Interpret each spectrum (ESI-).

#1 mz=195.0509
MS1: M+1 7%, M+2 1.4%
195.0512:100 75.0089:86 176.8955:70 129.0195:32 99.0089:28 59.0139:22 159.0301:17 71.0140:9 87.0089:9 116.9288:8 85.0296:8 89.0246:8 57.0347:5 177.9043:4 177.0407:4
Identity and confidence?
[M-H]- of C6H12O7. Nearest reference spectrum Gluconic acid, O=C(O)C(O)C(O)C(O)C(O)CO; the fit is partial, so an isomer is as likely. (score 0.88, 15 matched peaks). Elutes at 5.0 min. CE 30.
Fragment ions: m/z 195.0512 C6H11O7- precursor | m/z 177.0407 C6H9O6- | m/z 159.0301 C6H7O5- | m/z 129.0195 C5H5O4- | m/z 99.0089 C4H3O3- | m/z 89.0246 C3H5O3- | m/z 87.0089 C3H3O3- | m/z 85.0296 C4H5O2- | m/z 75.0089 C2H3O3- | m/z 71.0140 C3H3O2- | m/z 59.0139 C2H3O2- | m/z 57.0347 C3H5O-

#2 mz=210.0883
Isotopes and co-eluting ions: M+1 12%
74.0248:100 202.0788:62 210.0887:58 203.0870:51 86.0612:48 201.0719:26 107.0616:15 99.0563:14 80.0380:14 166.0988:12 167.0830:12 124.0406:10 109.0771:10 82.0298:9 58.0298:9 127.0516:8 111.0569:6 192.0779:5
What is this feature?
Ion formula C9H12N3O3-; adduct and structure open. Class: Carboxylic acids and derivatives. Elutes at 5.2 min. CE 40.
Fragment ions: m/z 210.0887 C9H12N3O3- precursor | m/z 192.0779 C9H10N3O2- | m/z 167.0830 C8H11N2O2- | m/z 166.0988 C8H12N3O- | m/z 127.0516 C5H7N2O2- | m/z 124.0406 C6H6NO2- | m/z 111.0569 C5H7N2O- | m/z 109.0771 C6H9N2- | m/z 107.0616 C6H7N2- | m/z 99.0563 C4H7N2O- | m/z 86.0612 C4H8NO- | m/z 82.0298 C4H4NO- | m/z 80.0380 C4H4N2-• | m/z 74.0248 C2H4NO2- | m/z 58.0298 C2H4NO-

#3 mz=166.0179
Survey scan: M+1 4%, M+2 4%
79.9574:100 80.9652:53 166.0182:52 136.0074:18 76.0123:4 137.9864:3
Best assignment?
Ion formula C4H8NO4S-; adduct and structure open. Class: Organic sulfonic acids and derivatives. Elutes at 4.9 min. CE 40.
Fragment ions: m/z 166.0182 C4H8NO4S- precursor | m/z 136.0074 C3H6NO3S- | m/z 80.9652 HO3S-

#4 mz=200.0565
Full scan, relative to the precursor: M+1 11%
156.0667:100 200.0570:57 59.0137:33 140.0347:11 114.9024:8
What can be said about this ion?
Ion formula C8H10NO5-; adduct and structure open. Class: Carboxylic acids and derivatives. Elutes at 5.0 min. CE 40.
Fragment ions: m/z 200.0570 C8H10NO5- precursor | m/z 156.0667 C7H10NO3- | m/z 140.0347 C6H6NO3- | m/z 59.0137 C2H3O2-

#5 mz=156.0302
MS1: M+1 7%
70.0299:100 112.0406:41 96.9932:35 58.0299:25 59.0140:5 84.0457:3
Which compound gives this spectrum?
Ion formula C6H6NO4-; adduct and structure open. Elutes at 5.5 min. CE 40.
Fragment ions: m/z 112.0406 C5H6NO2- | m/z 96.9932 C4HO3- | m/z 70.0299 C3H4NO- | m/z 59.0140 C2H3O2- | m/z 58.0299 C2H4NO-

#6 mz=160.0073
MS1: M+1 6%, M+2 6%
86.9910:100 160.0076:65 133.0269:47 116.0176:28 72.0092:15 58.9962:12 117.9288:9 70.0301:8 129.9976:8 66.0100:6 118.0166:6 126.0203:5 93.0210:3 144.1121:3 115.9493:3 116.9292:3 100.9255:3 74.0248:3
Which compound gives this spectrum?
Ion C5H6NO3S-, likely [M-H]- of C5H7NO3S; structure open. Elutes at 5.2 min. CE 40.
Fragment ions: m/z 160.0076 C5H6NO3S- precursor | m/z 129.9976 C4H4NO2S- | m/z 126.0203 C5H4NO3- | m/z 116.0176 C4H6NOS- | m/z 86.9910 C3H3OS- | m/z 72.0092 C2H2NO2- | m/z 70.0301 C3H4NO- | m/z 58.9962 C2H3S-

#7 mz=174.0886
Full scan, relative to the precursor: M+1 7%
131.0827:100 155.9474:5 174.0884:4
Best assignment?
Ion C6H12N3O3-, likely [M-H]- of C6H13N3O3; structure open. Elutes at 4.9 min. CE 28.
Fragment ions: m/z 174.0884 C6H12N3O3- precursor | m/z 131.0827 C5H11N2O2-
Possible structures for C6H13N3O3 [M-H]- (probability): Citrulline, NC(=O)NCCCC(N)C(=O)O 16% | 5-amino-2-(carbamoylamino)pentanoic acid, NCCCC(NC(N)=O)C(=O)O 4% | other 80%

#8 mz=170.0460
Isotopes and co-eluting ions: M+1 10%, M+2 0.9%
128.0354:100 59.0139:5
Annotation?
Ion formula C7H8NO4-; adduct and structure open. Elutes at 5.4 min. CE 40.
Fragment ions: m/z 128.0354 C5H6NO3- | m/z 59.0139 C2H3O2-

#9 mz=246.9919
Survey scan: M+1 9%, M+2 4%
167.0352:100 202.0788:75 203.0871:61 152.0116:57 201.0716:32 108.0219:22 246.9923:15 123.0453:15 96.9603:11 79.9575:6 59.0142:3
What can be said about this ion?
Ion C8H7O7S-, likely [M-H]- of C8H8O7S; structure open. Elutes at 5.0 min. CE 40.
Fragment ions: m/z 246.9923 C8H7O7S- precursor | m/z 167.0352 C8H7O4- | m/z 152.0116 C7H4O4-• | m/z 123.0453 C7H7O2- | m/z 108.0219 C6H4O2-• | m/z 96.9603 HO4S-
Possible structures for C8H8O7S [M-H]- (probability): 4-methoxy-3-(sulfooxy)benzoic acid, COc1ccc(C(=O)O)cc1OS(=O)(=O)O 6% | vanillic acid sulfateacid lactone, COc1cc(C(=O)O)ccc1OS(=O)(=O)O 5% | other 89%

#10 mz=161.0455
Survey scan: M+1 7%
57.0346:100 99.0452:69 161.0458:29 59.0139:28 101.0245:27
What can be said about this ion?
Ion formula C6H9O5-; adduct and structure open. Elutes at 5.3 min. CE 40.
Fragment ions: m/z 161.0458 C6H9O5- precursor | m/z 101.0245 C4H5O3- | m/z 99.0452 C5H7O2- | m/z 59.0139 C2H3O2- | m/z 57.0346 C3H5O-

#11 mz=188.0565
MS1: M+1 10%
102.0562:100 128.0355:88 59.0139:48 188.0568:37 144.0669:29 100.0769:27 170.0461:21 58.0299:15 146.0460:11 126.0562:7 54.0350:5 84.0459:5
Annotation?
Level 2: N-acetyl-dl-glutamic acid | C7H11NO5 | [M-H]- | OC(=O)CCC(NC(C)=O)C(=O)O. Compound class: Carboxylic acids and derivatives. Elutes at 5.4 min. CE 40.
Fragment ions: m/z 188.0568 C7H10NO5- precursor | m/z 170.0461 C7H8NO4- | m/z 146.0460 C5H8NO4- | m/z 144.0669 C6H10NO3- | m/z 128.0355 C5H6NO3- from *CC(NC(C)=O)C(=O)O | m/z 126.0562 C6H8NO2- | m/z 102.0562 C4H8NO2- | m/z 100.0769 C5H10NO- | m/z 84.0459 C4H6NO- | m/z 59.0139 C2H3O2- acetate or sugar cross-ring ion | m/z 58.0299 C2H4NO- | m/z 54.0350 C3H4N-

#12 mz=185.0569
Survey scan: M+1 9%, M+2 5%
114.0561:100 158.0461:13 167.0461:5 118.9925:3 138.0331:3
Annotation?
Ion C7H9N2O4-, likely [M-H]- of C7H10N2O4; structure open. Class: Carboxylic acids and derivatives. Elutes at 5.0 min. CE 40.
Fragment ions: m/z 167.0461 C7H7N2O3- | m/z 158.0461 C6H8NO4- | m/z 114.0561 C5H8NO2-

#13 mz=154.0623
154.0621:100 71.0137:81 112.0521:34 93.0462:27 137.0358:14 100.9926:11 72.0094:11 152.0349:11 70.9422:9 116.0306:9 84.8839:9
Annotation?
Ion formula C6H8N3O2-; adduct and structure open. Elutes at 5.4 min. CE 30.
Fragment ions: m/z 154.0621 C6H8N3O2- precursor | m/z 137.0358 C6H5N2O2- | m/z 112.0521 C4H6N3O- | m/z 93.0462 C5H5N2- | m/z 72.0094 C2H2NO2- | m/z 71.0137 C3H3O2-

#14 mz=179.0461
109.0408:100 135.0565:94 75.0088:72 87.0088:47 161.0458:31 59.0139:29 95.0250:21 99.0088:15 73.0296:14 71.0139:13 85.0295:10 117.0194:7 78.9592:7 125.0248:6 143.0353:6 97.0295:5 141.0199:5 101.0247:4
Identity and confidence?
Ion formula C8H7N2O3-; adduct and structure open. Elutes at 5.2 min. CE 40.
Fragment ions: m/z 135.0565 C7H7N2O- | m/z 125.0248 C6H5O3- | m/z 109.0408 C5H5N2O- | m/z 101.0247 C4H5O3- | m/z 99.0088 C4H3O3- | m/z 95.0250 C4H3N2O- | m/z 87.0088 C3H3O3- | m/z 85.0295 C4H5O2- | m/z 75.0088 C2H3O3- | m/z 71.0139 C3H3O2- | m/z 59.0139 C2H3O2-

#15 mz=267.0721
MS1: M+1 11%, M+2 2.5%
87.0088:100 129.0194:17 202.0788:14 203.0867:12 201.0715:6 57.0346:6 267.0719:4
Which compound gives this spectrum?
Ion C9H15O9-, likely [M-H]- of C9H16O9; structure open. Elutes at 5.2 min. CE 40.
Fragment ions: m/z 267.0719 C9H15O9- precursor | m/z 129.0194 C5H5O4- | m/z 87.0088 C3H3O3- | m/z 57.0346 C3H5O-
Possible structures for C9H16O9 [M-H]- (probability): deamino-beta-neuraminic acid, O=C(O)C1(O)CC(O)C(O)C(C(O)C(O)CO)O1 40% | siaX, O=C(O)C(=O)CC(O)C(O)C(O)C(O)C(O)CO 38% | other 22%

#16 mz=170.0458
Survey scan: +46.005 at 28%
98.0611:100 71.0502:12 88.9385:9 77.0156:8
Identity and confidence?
Ion formula C7H8NO4-; adduct and structure open. May be an in-source fragment. Elutes at 4.8 min. CE 40.
Fragment ions: m/z 98.0611 C5H8NO- | m/z 71.0502 C4H7O-

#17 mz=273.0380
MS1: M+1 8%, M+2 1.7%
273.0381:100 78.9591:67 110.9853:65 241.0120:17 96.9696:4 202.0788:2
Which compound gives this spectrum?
Ion C7H14O9P-, likely [M-H]- of C7H15O9P; structure open. Elutes at 5.3 min. CE 40.
Fragment ions: m/z 273.0381 C7H14O9P- precursor | m/z 241.0120 C6H10O8P- | m/z 110.9853 CH4O4P- | m/z 96.9696 H2O4P- | m/z 78.9591 O3P-
Possible structures for C7H15O9P [M-H]- (probability): COP(=O)(O)OC1C(O)C(O)C(O)C(O)C1O 47% | COP(=O)(O)OC1OC(CO)C(O)C(O)C1O 13% | COP(=O)(O)OCC1OC(O)C(O)C(O)C1O 4% | other 36%

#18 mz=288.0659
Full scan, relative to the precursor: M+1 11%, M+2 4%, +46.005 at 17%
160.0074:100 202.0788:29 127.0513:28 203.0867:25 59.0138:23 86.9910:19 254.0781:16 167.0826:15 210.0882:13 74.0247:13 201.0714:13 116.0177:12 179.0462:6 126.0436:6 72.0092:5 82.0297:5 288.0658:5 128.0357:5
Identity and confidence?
Ion formula C10H14N3O5S-; adduct and structure open. Class: Carboxylic acids and derivatives. Elutes at 5.2 min. CE 40.
Fragment ions: m/z 288.0658 C10H14N3O5S- precursor | m/z 254.0781 C10H12N3O5- | m/z 210.0882 C9H12N3O3- | m/z 179.0462 C8H7N2O3- | m/z 167.0826 C8H11N2O2- | m/z 160.0074 C5H6NO3S- | m/z 128.0357 C5H6NO3- | m/z 127.0513 C5H7N2O2- | m/z 116.0177 C4H6NOS- | m/z 86.9910 C3H3OS- | m/z 82.0297 C4H4NO- | m/z 74.0247 C2H4NO2- | m/z 72.0092 C2H2NO2- | m/z 59.0138 C2H3O2-

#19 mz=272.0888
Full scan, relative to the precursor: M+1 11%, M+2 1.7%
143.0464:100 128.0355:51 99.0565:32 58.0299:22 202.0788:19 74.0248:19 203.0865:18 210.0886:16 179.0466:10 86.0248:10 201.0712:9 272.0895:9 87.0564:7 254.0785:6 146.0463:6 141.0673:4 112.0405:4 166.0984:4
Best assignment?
Ion formula C10H14N3O6-; adduct and structure open. Class: Carboxylic acids and derivatives. Elutes at 5.2 min. CE 40.
Fragment ions: m/z 272.0895 C10H14N3O6- precursor | m/z 254.0785 C10H12N3O5- | m/z 210.0886 C9H12N3O3- | m/z 179.0466 C8H7N2O3- | m/z 146.0463 C5H8NO4- | m/z 143.0464 C5H7N2O3- | m/z 128.0355 C5H6NO3- | m/z 99.0565 C4H7N2O- | m/z 87.0564 C3H7N2O- | m/z 86.0248 C3H4NO2- | m/z 74.0248 C2H4NO2- | m/z 58.0299 C2H4NO-

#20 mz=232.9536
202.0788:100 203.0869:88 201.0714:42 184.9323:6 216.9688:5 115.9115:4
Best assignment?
No confident match or formula. Elutes at 5.2 min. CE 40.

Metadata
MS platform: Thermo Orbitrap Exploris 120
Preparation in this study: Colon (25 mg) homogenised in cold 80% methanol, dried, reconstituted; HILIC ( Premier ZHILIC) on Orbitrap Exploris 120, negative ESI, m/z 70-1050, pooled QC runs.
Run type: pooled QC
This injection: chromatography: HILIC; Premier ZHILIC column (2.1 × 100 mm, 1.7 μm); material: Colon
Dataset: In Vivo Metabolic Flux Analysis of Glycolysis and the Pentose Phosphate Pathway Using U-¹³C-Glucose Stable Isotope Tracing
